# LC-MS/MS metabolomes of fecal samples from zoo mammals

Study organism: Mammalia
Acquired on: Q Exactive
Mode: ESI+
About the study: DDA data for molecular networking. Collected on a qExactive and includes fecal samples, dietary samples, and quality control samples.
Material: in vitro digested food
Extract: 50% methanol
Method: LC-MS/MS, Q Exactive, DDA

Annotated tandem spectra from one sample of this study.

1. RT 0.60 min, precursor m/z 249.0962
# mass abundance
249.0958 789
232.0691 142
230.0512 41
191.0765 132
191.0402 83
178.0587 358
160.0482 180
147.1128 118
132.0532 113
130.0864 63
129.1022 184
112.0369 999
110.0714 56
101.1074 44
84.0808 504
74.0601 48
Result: Ion C9H14N4NaO3+, likely [M+Na]+ of C9H14N4O3; structure open.
Chance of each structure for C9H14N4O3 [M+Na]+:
- Carnosine, NCCC(=O)NC(Cc1cnc[nH]1)C(=O)O: 0.23
- something else: 0.77

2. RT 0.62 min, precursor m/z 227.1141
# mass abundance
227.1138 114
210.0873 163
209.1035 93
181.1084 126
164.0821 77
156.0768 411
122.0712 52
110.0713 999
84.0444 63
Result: Assigned ions: 156.0768 C6H10N3O2+, 110.0713 C5H8N3+. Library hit: Carnosine; C9H14N4O3; [M+H]+; NCCC(=O)NC(Cc1cnc[nH]1)C(=O)O. Belongs to Peptidomimetics.

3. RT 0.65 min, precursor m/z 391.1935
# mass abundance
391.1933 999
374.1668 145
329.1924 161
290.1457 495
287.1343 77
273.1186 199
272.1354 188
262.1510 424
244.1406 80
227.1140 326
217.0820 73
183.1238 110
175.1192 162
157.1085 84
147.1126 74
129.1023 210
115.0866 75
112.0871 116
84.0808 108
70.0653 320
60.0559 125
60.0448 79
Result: Ion C14H27N6O7+, likely [M+H]+ of C14H26N6O7; structure open. Class: Polypeptides.
Chance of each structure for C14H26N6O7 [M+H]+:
- Arg-Asp-Thr, CC(O)C(NC(=O)C(CC(=O)O)NC(=O)C(N)CCCN=C(N)N)C(=O)O: 0.48
- something else: 0.52

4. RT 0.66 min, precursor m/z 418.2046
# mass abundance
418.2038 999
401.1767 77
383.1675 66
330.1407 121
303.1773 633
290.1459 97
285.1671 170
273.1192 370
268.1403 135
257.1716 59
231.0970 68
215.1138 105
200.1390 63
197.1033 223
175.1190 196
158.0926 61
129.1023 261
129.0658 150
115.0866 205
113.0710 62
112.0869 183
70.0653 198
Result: Ion C15H28N7O7+, likely [M+H]+ of C15H27N7O7; structure open. Class: Polypeptides.
Chance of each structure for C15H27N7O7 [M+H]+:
- CC(N)C(=O)NCC(=O)NC(CCCNC(=N)N)C(=O)NC(CC(=O)O)C(=O)O (in silico): 0.12
- something else: 0.88

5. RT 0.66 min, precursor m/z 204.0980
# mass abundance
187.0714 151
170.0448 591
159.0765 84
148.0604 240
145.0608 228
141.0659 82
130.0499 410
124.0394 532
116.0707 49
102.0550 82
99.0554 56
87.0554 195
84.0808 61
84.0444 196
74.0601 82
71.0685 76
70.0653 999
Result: Ion formula C7H14N3O4+; adduct and structure open. Class: Carboxylic acids and derivatives. May be an in-source fragment.
